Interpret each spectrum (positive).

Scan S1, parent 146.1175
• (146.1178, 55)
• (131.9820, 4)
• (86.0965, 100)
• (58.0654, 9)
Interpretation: Composition C7H16NO2+; not identified further. Likely class: Carboxylic acids and derivatives. Confidence 1.00. Retention 2.6 min.
Assigned peaks: 58.0654: C3H8N+ loss of C4H8O2; 86.0965: C5H12N+ loss of C2H4O2; 146.1178: precursor

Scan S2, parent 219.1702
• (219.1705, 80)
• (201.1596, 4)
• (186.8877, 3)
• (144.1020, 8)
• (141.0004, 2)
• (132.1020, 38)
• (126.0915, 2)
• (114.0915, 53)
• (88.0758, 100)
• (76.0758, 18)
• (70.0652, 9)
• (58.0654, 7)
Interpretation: Composition C10H23N2O3+; not identified further. Confidence 0.99. Retention 2.6 min.
Assigned peaks: 58.0654: C3H8N+; 70.0652: C4H8N+; 76.0758: C3H10NO+; 88.0758: C4H10NO+; 114.0915: C6H12NO+; 132.1020: C6H14NO2+ loss of C4H9NO; 144.1020: C7H14NO2+ loss of C3H9NO; 219.1705: precursor

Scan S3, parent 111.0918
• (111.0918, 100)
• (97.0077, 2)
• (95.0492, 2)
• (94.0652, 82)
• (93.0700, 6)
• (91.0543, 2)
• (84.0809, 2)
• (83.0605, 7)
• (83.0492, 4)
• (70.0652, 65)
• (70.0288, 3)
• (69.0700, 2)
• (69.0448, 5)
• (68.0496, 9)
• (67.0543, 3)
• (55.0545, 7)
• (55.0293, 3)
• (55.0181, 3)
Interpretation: Composition C6H11N2+; not identified further. Confidence 1.00. Retention 2.6 min.
Assigned peaks: 55.0545: C4H7+ loss of C2H4N2; 68.0496: C4H6N+ loss of C2H5N; 69.0448: C3H5N2+ loss of C3H6; 70.0652: C4H8N+ loss of C2H3N; 83.0605: C4H7N2+ loss of C2H4; 94.0652: C6H8N+ loss of NH3; 111.0918: precursor

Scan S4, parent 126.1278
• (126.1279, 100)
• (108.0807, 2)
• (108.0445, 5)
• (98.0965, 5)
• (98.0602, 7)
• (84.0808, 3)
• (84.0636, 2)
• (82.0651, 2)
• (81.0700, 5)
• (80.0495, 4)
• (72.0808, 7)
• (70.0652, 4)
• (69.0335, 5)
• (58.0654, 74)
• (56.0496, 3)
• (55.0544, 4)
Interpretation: Composition C8H16N+; not identified further. Confidence 0.97. Retention 2.7 min.
Assigned peaks: 55.0544: C4H7+ loss of C4H9N; 58.0654: C3H8N+ loss of C5H8; 70.0652: C4H8N+ loss of C4H8; 72.0808: C4H10N+ loss of C4H6; 81.0700: C6H9+ loss of C2H7N; 84.0808: C5H10N+ loss of C3H6; 98.0965: C6H12N+ loss of C2H4; 126.1279: precursor

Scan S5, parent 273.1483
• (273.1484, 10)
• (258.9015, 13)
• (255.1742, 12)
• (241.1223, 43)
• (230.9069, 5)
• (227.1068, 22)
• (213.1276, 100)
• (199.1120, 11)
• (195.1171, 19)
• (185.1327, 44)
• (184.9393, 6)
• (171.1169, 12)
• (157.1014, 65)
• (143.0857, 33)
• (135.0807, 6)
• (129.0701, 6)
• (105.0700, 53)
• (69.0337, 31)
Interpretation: Composition C17H21O3+; not identified further. Confidence 0.99. Retention 2.8 min.
Assigned peaks: 69.0337: C4H5O+; 105.0700: C8H9+; 129.0701: C10H9+; 135.0807: C9H11O+; 143.0857: C11H11+; 157.1014: C12H13+; 171.1169: C13H15+; 185.1327: C14H17+ loss of C3H4O3; 195.1171: C15H15+ loss of C2H6O3; 199.1120: C14H15O+ loss of C3H6O2; 213.1276: C15H17O+ loss of C2H4O2; 227.1068: C15H15O2+ loss of C2H6O; 241.1223: C16H17O2+ loss of CH4O; 273.1484: precursor

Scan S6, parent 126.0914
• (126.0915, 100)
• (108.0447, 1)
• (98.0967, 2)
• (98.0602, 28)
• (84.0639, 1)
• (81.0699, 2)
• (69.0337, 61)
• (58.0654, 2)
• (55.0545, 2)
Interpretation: Composition C7H12NO+; not identified further. Possibly formed in the source. Confidence 1.00. Retention 3.1 min.
Assigned peaks: 69.0337: C4H5O+ loss of C3H7N; 98.0602: C5H8NO+ loss of C2H4; 126.0915: precursor

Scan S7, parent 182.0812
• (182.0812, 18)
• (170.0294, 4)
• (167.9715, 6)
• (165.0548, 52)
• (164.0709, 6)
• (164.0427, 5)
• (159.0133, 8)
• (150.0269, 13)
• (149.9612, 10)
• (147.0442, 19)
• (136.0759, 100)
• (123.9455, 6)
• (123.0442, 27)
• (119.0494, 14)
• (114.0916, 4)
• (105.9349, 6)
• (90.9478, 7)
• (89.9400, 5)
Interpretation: Best structure, with high confidence: Tyrosine, NC(Cc1ccc(O)cc1)C(=O)O (C9H11NO3, [M+H]+). Confidence 0.97. Retention 3.2 min.
Candidates for C9H11NO3 [M+H]+, with the chance of each: Tyrosine, NC(Cc1ccc(O)cc1)C(=O)O 97%; something else 3%
Assigned peaks: 119.0494: C8H7O+ loss of CH5NO2; 123.0442: C7H7O2+ loss of C2H5NO; 136.0759: C8H10NO+ tyrosine immonium; 147.0442: C9H7O2+ loss of H2O + NH3; 164.0709: C9H10NO2+ loss of H2O; 165.0548: C9H9O3+ loss of NH3; 182.0812: precursor

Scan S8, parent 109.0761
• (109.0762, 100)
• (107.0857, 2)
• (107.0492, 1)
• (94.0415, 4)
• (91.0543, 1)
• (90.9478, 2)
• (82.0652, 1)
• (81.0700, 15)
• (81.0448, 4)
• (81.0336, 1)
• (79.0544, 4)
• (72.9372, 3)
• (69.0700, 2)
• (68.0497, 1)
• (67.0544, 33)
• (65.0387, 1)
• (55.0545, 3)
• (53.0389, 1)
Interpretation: C6H9N2+; most likely C6H8N2 as [M+H]+. No structure assigned. Confidence 0.99. Retention 3.2 min.
Candidates for C6H8N2 [M+H]+, with the chance of each: 2,5-dimethylpyrazine, Cc1cnc(C)cn1 35%; 2,6-dimethylpyrazine, Cc1cncc(C)n1 15%; 2,3-dimethylpyrazine, Cc1nccnc1C 7%; something else 43%
Assigned peaks: 55.0545: C4H7+ loss of C2H2N2; 67.0544: C5H7+ loss of CH2N2; 69.0700: C5H9+ loss of CN2; 81.0448: C4H5N2+ loss of C2H4; 109.0762: precursor

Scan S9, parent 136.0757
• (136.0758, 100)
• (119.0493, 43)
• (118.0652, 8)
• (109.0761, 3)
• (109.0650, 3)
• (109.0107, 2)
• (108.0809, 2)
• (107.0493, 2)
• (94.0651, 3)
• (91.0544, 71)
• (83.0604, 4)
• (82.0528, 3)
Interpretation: Composition C8H10NO+; not identified further. Possibly formed in the source. Confidence 1.00. Retention 3.2 min.
Assigned peaks: 91.0544: C7H7+ loss of CH3NO; 94.0651: C6H8N+ loss of C2H2O; 118.0652: C8H8N+ loss of H2O; 119.0493: C8H7O+ loss of NH3; 136.0758: precursor

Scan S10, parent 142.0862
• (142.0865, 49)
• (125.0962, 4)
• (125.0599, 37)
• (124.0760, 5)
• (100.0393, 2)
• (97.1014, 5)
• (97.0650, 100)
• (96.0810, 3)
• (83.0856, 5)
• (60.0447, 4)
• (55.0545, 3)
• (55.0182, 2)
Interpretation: Composition C7H12NO2+; not identified further. Confidence 1.00. Retention 3.2 min.
Assigned peaks: 60.0447: C2H6NO+ loss of C5H6O; 83.0856: C6H11+ loss of CHNO2; 97.0650: C6H9O+ loss of CH3NO; 124.0760: C7H10NO+ loss of H2O; 125.0599: C7H9O2+ loss of NH3; 142.0865: precursor

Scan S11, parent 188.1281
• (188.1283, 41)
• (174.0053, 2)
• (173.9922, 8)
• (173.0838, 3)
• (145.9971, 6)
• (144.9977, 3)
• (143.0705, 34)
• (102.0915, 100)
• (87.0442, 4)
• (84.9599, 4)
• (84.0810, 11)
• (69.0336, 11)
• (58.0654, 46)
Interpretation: C9H18NO3+; most likely C9H17NO3 as [M+H]+. No structure assigned. Confidence 0.97. Retention 3.5 min.
Assigned peaks: 58.0654: C3H8N+; 69.0336: C4H5O+; 84.0810: C5H10N+; 102.0915: C5H12NO+ loss of C4H6O2; 143.0705: C7H11O3+ loss of C2H7N; 188.1283: precursor

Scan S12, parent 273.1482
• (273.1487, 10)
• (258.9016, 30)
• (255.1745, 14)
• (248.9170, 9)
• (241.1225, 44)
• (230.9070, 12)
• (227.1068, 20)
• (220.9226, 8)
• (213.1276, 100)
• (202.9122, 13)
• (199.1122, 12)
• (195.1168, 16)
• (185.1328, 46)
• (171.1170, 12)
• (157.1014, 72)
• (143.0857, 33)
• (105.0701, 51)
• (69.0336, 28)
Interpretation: Ion formula probably C17H21O3+. Confidence 0.80. Retention 3.5 min.
Assigned peaks: 69.0336: C4H5O+; 105.0701: C8H9+; 143.0857: C11H11+; 157.1014: C12H13+; 171.1170: C13H15+; 185.1328: C14H17+ loss of C3H4O3; 195.1168: C15H15+ loss of C2H6O3; 199.1122: C14H15O+ loss of C3H6O2; 213.1276: C15H17O+ loss of C2H4O2; 227.1068: C15H15O2+ loss of C2H6O; 241.1225: C16H17O2+ loss of CH4O; 273.1487: precursor

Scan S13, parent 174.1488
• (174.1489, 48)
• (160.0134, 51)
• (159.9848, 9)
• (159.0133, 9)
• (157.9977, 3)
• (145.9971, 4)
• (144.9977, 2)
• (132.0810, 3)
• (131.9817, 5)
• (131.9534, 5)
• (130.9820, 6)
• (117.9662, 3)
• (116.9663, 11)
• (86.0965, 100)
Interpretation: C9H20NO2+; most likely C9H19NO2 as [M+H]+. No structure assigned. Confidence 0.93. Retention 3.5 min.
Assigned peaks: 86.0965: C5H12N+ loss of C4H8O2; 174.1489: precursor

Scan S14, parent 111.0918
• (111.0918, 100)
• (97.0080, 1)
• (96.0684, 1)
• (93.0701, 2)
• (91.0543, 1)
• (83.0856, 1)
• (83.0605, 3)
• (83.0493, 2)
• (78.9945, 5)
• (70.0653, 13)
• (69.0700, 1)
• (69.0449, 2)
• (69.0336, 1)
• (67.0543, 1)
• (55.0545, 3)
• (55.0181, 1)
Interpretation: Composition C6H11N2+; not identified further. Confidence 1.00. Retention 3.8 min.
Assigned peaks: 55.0545: C4H7+ loss of C2H4N2; 67.0543: C5H7+ loss of CH4N2; 69.0449: C3H5N2+ loss of C3H6; 69.0700: C5H9+ loss of CH2N2; 70.0653: C4H8N+ loss of C2H3N; 83.0605: C4H7N2+ loss of C2H4; 111.0918: precursor

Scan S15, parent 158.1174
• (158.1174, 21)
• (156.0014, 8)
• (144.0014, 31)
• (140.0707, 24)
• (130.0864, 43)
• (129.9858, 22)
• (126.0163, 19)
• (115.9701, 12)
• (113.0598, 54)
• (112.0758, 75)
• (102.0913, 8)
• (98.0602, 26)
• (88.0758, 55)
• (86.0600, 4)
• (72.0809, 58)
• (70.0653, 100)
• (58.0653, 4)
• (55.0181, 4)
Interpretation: Composition C8H16NO2+; not identified further. Confidence 1.00. Retention 4.0 min.
Assigned peaks: 55.0181: C3H3O+; 58.0653: C3H8N+; 70.0653: C4H8N+ loss of C4H8O2; 72.0809: C4H10N+ loss of C4H6O2; 86.0600: C4H8NO+ loss of C4H8O; 88.0758: C4H10NO+ loss of C4H6O; 98.0602: C5H8NO+ loss of C3H8O; 102.0913: C5H12NO+ loss of C3H4O; 112.0758: C6H10NO+ loss of C2H6O; 113.0598: C6H9O2+ loss of C2H7N; 130.0864: C6H12NO2+ loss of C2H4; 158.1174: precursor

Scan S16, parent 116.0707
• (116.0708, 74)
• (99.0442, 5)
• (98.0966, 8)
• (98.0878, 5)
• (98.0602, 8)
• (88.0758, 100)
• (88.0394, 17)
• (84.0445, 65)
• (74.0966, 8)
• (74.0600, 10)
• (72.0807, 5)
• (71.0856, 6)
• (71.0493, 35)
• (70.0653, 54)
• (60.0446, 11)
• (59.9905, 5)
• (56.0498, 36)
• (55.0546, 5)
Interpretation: C5H10NO2+; most likely C5H9NO2 as [M+H]+. No structure assigned. Confidence 0.89. Retention 4.2 min.
Assigned peaks: 55.0546: C4H7+ loss of CH3NO2; 56.0498: C3H6N+ loss of C2H4O2; 60.0446: C2H6NO+ loss of C3H4O; 70.0653: C4H8N+ loss of CH2O2; 71.0493: C4H7O+ loss of CH3NO; 72.0807: C4H10N+ loss of CO2; 74.0600: C3H8NO+ loss of C2H2O; 84.0445: C4H6NO+ loss of CH4O; 88.0394: C3H6NO2+ loss of C2H4; 88.0758: C4H10NO+ loss of CO; 98.0602: C5H8NO+ loss of H2O; 99.0442: C5H7O2+ loss of NH3; 116.0708: precursor

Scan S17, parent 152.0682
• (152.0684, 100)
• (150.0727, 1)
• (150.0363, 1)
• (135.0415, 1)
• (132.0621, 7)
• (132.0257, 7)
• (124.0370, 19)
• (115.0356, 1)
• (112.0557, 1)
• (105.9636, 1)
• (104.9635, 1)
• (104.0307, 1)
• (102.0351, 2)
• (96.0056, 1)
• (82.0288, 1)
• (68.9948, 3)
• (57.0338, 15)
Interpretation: Composition C6H11NNaO2+; not identified further. This ion alone may not settle the call. Confidence 0.95. Retention 4.2 min.
Assigned peaks: 57.0338: C3H5O+ loss of C3H6NNaO; 68.9948: CH2NaO2+ loss of C5H9N; 82.0288: C4H4NO+ loss of C2H7NaO; 124.0370: C4H7NNaO2+ loss of C2H4; 152.0684: precursor

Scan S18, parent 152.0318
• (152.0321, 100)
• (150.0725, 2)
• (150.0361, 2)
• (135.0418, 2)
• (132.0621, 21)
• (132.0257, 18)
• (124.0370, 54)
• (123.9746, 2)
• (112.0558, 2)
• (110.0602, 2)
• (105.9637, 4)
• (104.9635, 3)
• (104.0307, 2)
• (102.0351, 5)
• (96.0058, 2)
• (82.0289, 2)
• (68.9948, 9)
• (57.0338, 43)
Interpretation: Composition C5H7NNaO3+; not identified further. This ion alone may not settle the call. Confidence 0.96. Retention 4.2 min.
Assigned peaks: 57.0338: C3H5O+ loss of C2H2NNaO2; 68.9948: CH2NaO2+ loss of C4H5NO; 82.0289: C4H4NO+ loss of CH3NaO2; 124.0370: C4H7NNaO2+ loss of CO; 152.0321: precursor

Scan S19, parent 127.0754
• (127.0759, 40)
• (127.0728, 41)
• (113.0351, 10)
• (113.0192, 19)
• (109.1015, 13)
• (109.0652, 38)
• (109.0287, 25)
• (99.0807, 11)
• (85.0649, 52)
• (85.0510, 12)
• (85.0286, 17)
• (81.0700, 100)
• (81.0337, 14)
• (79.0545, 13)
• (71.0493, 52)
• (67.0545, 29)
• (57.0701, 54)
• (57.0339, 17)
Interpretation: C7H11O2+; most likely C7H10O2 as [M+H]+. No structure assigned. Confidence 0.84. Retention 4.5 min.
Candidates for C7H10O2 [M+H]+, with the chance of each: 5-methylhex-4-ene-2,3-dione, CC(=O)C(=O)C=C(C)C 12%; 2-oxohept-3-enal, CCCC=CC(=O)C=O 6%; CC1CC(C)C(=O)C1=O 6%; 2-methylhex-2-enedial, CC(C=O)=CCCC=O 5%; something else 71%
Assigned peaks: 57.0339: C3H5O+ loss of C4H6O; 57.0701: C4H9+ loss of C3H2O2; 67.0545: C5H7+ loss of C2H4O2; 71.0493: C4H7O+ loss of C3H4O; 79.0545: C6H7+ loss of CH4O2; 81.0337: C5H5O+ loss of C2H6O; 81.0700: C6H9+ loss of CH2O2; 85.0286: C4H5O2+ loss of C3H6; 85.0649: C5H9O+ loss of C2H2O; 99.0807: C6H11O+ loss of CO; 109.0652: C7H9O+ loss of H2O; 127.0759: precursor

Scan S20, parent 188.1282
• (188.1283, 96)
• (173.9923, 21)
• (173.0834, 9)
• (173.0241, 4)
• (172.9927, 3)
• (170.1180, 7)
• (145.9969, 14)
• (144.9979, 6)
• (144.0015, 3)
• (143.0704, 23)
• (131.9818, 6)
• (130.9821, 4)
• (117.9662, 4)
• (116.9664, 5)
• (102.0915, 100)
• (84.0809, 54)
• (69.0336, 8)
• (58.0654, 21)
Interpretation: C9H18NO3+; most likely C9H17NO3 as [M+H]+. No structure assigned. Confidence 0.98. Retention 4.8 min.
Assigned peaks: 58.0654: C3H8N+; 69.0336: C4H5O+; 84.0809: C5H10N+; 102.0915: C5H12NO+ loss of C4H6O2; 143.0704: C7H11O3+ loss of C2H7N; 170.1180: C9H16NO2+ loss of H2O; 188.1283: precursor

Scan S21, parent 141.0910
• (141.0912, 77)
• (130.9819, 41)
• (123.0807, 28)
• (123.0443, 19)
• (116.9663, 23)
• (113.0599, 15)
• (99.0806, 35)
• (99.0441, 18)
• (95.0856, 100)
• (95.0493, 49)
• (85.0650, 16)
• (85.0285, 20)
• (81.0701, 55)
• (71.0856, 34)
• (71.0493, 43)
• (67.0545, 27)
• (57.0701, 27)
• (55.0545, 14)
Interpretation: C8H13O2+; most likely C8H12O2 as [M+H]+. No structure assigned. Confidence 0.85. Retention 5.0 min.
Assigned peaks: 55.0545: C4H7+ loss of C4H6O2; 57.0701: C4H9+ loss of C4H4O2; 67.0545: C5H7+ loss of C3H6O2; 71.0493: C4H7O+ loss of C4H6O; 71.0856: C5H11+ loss of C3H2O2; 81.0701: C6H9+ loss of C2H4O2; 85.0285: C4H5O2+ loss of C4H8; 85.0650: C5H9O+ loss of C3H4O; 95.0493: C6H7O+ loss of C2H6O; 95.0856: C7H11+ loss of CH2O2; 99.0441: C5H7O2+ loss of C3H6; 99.0806: C6H11O+ loss of C2H2O; 113.0599: C6H9O2+ loss of C2H4; 123.0807: C8H11O+ loss of H2O; 141.0912: precursor

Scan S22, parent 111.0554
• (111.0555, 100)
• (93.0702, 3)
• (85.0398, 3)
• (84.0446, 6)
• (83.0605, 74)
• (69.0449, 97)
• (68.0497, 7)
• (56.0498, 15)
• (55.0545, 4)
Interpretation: Composition C5H7N2O+; not identified further. Confidence 1.00. Retention 5.0 min.
Assigned peaks: 55.0545: C4H7+ loss of CN2O; 56.0498: C3H6N+ loss of C2HNO; 68.0497: C4H6N+ loss of HNCO; 69.0449: C3H5N2+ loss of C2H2O; 83.0605: C4H7N2+ loss of CO; 84.0446: C4H6NO+ loss of HCN; 111.0555: precursor

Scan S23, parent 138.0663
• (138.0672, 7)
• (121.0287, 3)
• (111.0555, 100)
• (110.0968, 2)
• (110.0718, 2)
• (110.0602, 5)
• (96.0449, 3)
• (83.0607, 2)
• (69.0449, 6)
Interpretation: Composition C6H8N3O+; not identified further. Confidence 1.00. Retention 5.0 min.
Assigned peaks: 69.0449: C3H5N2+ loss of C3H3NO; 111.0555: C5H7N2O+ loss of HCN; 138.0672: precursor

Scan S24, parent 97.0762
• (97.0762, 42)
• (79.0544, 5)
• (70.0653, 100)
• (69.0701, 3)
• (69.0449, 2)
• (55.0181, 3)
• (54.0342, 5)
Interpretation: C5H9N2+; most likely C5H8N2 as [M+H]+. No structure assigned. Confidence 0.92. Retention 5.2 min.
Candidates for C5H8N2 [M+H]+, with the chance of each: pyrrolidine-2-carbonitrile, N#CC1CCCN1 30%; something else 70%
Assigned peaks: 54.0342: C3H4N+ loss of C2H5N; 70.0653: C4H8N+ loss of HCN; 97.0762: precursor

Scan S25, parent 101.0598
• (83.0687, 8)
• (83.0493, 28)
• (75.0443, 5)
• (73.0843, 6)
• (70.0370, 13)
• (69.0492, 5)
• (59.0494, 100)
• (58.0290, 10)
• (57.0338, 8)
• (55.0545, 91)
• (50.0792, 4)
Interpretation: C5H9O2+; most likely C5H8O2 as [M+H]+. No structure assigned. Confidence 0.99. Retention 5.3 min.
Candidates for C5H8O2 [M+H]+, with the chance of each: 5-valerolactone, O=C1CCCCO1 13%; Gamma-Valerolactone, CC1CCC(=O)O1 7%; Glutaraldehyde, O=CCCCC=O 5%; Acetylacetone, CC(=O)CC(C)=O 4%; something else 71%
Assigned peaks: 55.0545: C4H7+ loss of CH2O2; 57.0338: C3H5O+ loss of C2H4O; 59.0494: C3H7O+ loss of C2H2O; 75.0443: C3H7O2+ loss of C2H2; 83.0493: C5H7O+ loss of H2O

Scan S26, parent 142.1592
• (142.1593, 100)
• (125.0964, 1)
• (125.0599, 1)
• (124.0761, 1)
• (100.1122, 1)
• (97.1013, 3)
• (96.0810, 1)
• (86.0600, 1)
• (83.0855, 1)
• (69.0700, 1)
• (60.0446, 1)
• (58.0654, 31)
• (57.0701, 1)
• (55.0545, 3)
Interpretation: Composition C9H20N+; not identified further. Confidence 0.99. Retention 5.4 min.
Assigned peaks: 55.0545: C4H7+ loss of C5H13N; 58.0654: C3H8N+ loss of C6H12; 69.0700: C5H9+ loss of C4H11N; 97.1013: C7H13+ loss of C2H7N; 142.1593: precursor

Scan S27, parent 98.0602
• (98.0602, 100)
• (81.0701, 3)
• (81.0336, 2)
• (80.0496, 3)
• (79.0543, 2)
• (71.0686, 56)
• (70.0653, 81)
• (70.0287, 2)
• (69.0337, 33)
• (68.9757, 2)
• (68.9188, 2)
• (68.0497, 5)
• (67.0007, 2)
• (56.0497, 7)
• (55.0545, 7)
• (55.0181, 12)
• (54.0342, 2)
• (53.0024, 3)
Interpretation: Composition C5H8NO+; not identified further. Confidence 1.00. Retention 5.6 min.
Assigned peaks: 55.0181: C3H3O+ loss of C2H5N; 55.0545: C4H7+ loss of HNCO; 56.0497: C3H6N+ loss of C2H2O; 68.0497: C4H6N+ loss of CH2O; 69.0337: C4H5O+ loss of CH3N; 70.0653: C4H8N+ loss of CO; 98.0602: precursor

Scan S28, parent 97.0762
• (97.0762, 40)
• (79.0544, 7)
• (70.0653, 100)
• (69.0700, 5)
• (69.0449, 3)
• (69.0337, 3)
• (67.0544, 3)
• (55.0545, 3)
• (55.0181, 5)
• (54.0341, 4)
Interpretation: C5H9N2+; most likely C5H8N2 as [M+H]+. No structure assigned. Confidence 0.92. Retention 5.6 min.
Candidates for C5H8N2 [M+H]+, with the chance of each: pyrrolidine-2-carbonitrile, N#CC1CCCN1 30%; something else 70%
Assigned peaks: 54.0341: C3H4N+ loss of C2H5N; 70.0653: C4H8N+ loss of HCN; 97.0762: precursor

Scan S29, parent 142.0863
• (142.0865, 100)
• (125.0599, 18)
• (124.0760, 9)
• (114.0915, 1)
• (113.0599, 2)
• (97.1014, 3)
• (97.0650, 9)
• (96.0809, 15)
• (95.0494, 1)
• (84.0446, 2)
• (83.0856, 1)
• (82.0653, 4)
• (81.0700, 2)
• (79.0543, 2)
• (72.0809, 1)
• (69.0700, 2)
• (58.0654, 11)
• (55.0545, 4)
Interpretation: Composition C7H12NO2+; not identified further. Confidence 0.99. Retention 5.9 min.
Assigned peaks: 55.0545: C4H7+ loss of C3H5NO2; 58.0654: C3H8N+ loss of C4H4O2; 69.0700: C5H9+ loss of C2H3NO2; 72.0809: C4H10N+ loss of C3H2O2; 79.0543: C6H7+ loss of CH5NO2; 81.0700: C6H9+ loss of CH3NO2; 82.0653: C5H8N+ loss of C2H4O2; 83.0856: C6H11+ loss of CHNO2; 84.0446: C4H6NO+ loss of C3H6O; 95.0494: C6H7O+ loss of CH5NO; 96.0809: C6H10N+ loss of CH2O2; 97.0650: C6H9O+ loss of CH3NO; 113.0599: C6H9O2+ loss of CH3N; 114.0915: C6H12NO+ loss of CO; 124.0760: C7H10NO+ loss of H2O; 125.0599: C7H9O2+ loss of NH3; 142.0865: precursor

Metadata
Instrument: Q Exactive HF
Method: LC-HRMS Q Exactive HF, positive mode
Extract: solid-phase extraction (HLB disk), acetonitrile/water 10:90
Setting: river, Luxembourg monitoring
Material: river surface water
Project: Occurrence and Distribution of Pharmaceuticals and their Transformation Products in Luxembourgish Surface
